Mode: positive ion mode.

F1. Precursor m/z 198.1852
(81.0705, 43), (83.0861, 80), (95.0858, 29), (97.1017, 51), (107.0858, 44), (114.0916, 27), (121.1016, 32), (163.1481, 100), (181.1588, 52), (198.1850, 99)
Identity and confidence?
Ion formula C12H24NO+; adduct and structure open. tR 438 s.
Assigned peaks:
  198.1850 C12H24NO+ precursor
  181.1588 C12H21O+ loss of NH3
  163.1481 C12H19+ loss of H2O + NH3
  121.1016 C9H13+ loss of C3H11NO
  114.0916 C6H12NO+ loss of C6H12
  107.0858 C8H11+ loss of C4H13NO
  97.1017 C7H13+
  95.0858 C7H11+
  83.0861 C6H11+
  81.0705 C6H9+

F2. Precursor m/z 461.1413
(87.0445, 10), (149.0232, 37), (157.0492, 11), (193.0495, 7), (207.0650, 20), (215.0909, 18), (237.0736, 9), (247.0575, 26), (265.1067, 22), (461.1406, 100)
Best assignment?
Likely formula C21H26O10 ([M+Na]+, ion C21H26NaO10+). tR 452 s.
Assigned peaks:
  461.1406 C21H26NaO10+ precursor
  265.1067 C14H17O5+
  247.0575 C11H12NaO5+
  237.0736 C10H14NaO5+
  215.0909 C10H15O5+
  207.0650 C11H11O4+
  193.0495 C10H9O4+
  157.0492 C7H9O4+
  149.0232 C8H5O3+
  87.0445 C4H7O2+

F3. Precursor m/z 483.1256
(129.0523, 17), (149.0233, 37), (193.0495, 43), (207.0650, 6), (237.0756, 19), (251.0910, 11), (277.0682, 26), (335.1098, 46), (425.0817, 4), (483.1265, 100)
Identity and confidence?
Likely formula C23H24O10 ([M+Na]+, ion C23H24NaO10+). Class: Carboxylic acids and derivatives. tR 444 s.
Assigned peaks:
  483.1265 C23H24NaO10+ precursor
  335.1098 C15H20NaO7+
  277.0682 C12H14NaO6+
  251.0910 C13H15O5+
  237.0756 C12H13O5+
  207.0650 C11H11O4+
  193.0495 C10H9O4+
  149.0233 C8H5O3+
  129.0523 C4H10NaO3+

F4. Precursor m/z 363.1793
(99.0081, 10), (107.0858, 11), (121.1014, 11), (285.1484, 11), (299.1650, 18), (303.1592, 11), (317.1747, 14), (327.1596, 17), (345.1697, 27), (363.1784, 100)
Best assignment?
No confident match or formula. tR 422 s.

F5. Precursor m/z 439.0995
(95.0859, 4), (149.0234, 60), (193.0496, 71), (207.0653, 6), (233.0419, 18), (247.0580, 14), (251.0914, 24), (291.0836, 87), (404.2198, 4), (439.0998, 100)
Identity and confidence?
Likely formula C21H20O9 ([M+Na]+, ion C21H20NaO9+). tR 442 s.
Assigned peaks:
  439.0998 C21H20NaO9+ precursor
  291.0836 C13H16NaO6+
  251.0914 C13H15O5+
  247.0580 C11H12NaO5+
  233.0419 C10H10NaO5+
  207.0653 C11H11O4+
  193.0496 C10H9O4+
  149.0234 C8H5O3+
  95.0859 C7H11+

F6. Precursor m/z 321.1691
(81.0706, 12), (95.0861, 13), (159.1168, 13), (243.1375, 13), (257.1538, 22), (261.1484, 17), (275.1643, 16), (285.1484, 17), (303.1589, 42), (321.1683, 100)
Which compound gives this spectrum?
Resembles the [M+H-H2O]+ spectrum of artemisinin (CC1CCC2C(C)C(=O)OC3OC4(C)CCC1C32OO4, m/z 265.1434); the precursor differs by +C3H4O. That gives C18H25O5+. The scaffold is a hypothesis. tR 419 s.
Assigned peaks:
  321.1683 C18H25O5+ precursor
  303.1589 C18H23O4+ loss of H2O
  285.1484 C18H21O3+ loss of 2 H2O
  275.1643 C17H23O3+ loss of CH2O2
  261.1484 C16H21O3+ loss of C2H4O2
  257.1538 C17H21O2+ loss of CH2O2 + H2O
  243.1375 C16H19O2+ loss of C2H6O3
  159.1168 C12H15+
  95.0861 C7H11+
  81.0706 C6H9+

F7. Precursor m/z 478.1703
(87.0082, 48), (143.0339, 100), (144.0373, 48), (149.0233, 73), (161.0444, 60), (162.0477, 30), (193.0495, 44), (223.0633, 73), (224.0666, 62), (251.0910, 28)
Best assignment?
Ion formula C23H28NO10+; adduct and structure open. tR 441 s.
Assigned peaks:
  251.0910 C13H15O5+
  223.0633 C14H9NO2+•
  193.0495 C10H9O4+
  161.0444 C6H9O5+
  149.0233 C8H5O3+
  143.0339 C6H7O4+
  87.0082 C3H3O3+

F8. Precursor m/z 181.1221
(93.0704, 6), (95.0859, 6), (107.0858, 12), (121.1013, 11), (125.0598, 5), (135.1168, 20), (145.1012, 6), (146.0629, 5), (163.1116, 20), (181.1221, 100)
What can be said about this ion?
Ion formula C11H17O2+; adduct and structure open. Class: Benzofurans. tR 463 s.
Assigned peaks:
  181.1221 C11H17O2+ precursor
  163.1116 C11H15O+ loss of H2O
  145.1012 C11H13+ loss of 2 H2O
  135.1168 C10H15+ loss of CH2O2
  125.0598 C7H9O2+ loss of C4H8
  121.1013 C9H13+ loss of C2H4O2
  107.0858 C8H11+ loss of C3H6O2
  95.0859 C7H11+ loss of C4H6O2
  93.0704 C7H9+ loss of C4H8O2

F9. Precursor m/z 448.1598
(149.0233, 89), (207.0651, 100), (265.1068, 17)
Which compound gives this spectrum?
Ion formula C22H26NO9+; adduct and structure open. tR 464 s.
Assigned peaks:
  265.1068 C14H17O5+
  207.0651 C11H11O4+
  149.0233 C8H5O3+

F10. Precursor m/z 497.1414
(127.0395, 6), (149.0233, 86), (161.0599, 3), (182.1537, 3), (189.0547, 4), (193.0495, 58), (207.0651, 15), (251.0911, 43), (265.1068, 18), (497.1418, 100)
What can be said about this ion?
Likely formula C24H26O10 ([M+Na]+, ion C24H26NaO10+). tR 462 s.
Assigned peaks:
  497.1418 C24H26NaO10+ precursor
  265.1068 C14H17O5+
  251.0911 C13H15O5+
  207.0651 C11H11O4+
  193.0495 C10H9O4+
  189.0547 C11H9O3+
  161.0599 C10H9O2+
  149.0233 C8H5O3+
  127.0395 C6H7O3+

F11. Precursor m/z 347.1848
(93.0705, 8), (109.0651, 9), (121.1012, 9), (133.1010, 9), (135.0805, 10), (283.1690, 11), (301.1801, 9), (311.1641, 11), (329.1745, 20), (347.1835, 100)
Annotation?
No confident match or formula. tR 434 s.

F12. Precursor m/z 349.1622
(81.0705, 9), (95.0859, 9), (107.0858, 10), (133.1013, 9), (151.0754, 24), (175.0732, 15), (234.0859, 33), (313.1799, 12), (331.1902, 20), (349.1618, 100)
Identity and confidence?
Ion formula C17H26NaO6+; adduct and structure open. Another ion of the same compound would help confirm this. tR 463 s.
Assigned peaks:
  349.1618 C17H26NaO6+ precursor
  234.0859 C11H15NaO4+•
  175.0732 C9H12NaO2+
  151.0754 C9H11O2+
  133.1013 C10H13+
  107.0858 C8H11+
  95.0859 C7H11+
  81.0705 C6H9+

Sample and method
Source given for the study: environmental samples
Acquired on: Q Exactive
Preparation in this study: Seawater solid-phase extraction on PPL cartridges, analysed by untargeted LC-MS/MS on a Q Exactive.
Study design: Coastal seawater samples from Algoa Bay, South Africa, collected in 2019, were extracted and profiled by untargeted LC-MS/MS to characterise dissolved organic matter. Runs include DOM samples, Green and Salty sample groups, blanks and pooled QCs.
Extract: PPL solid-phase extraction
Material: coastal sea water DOM
Title: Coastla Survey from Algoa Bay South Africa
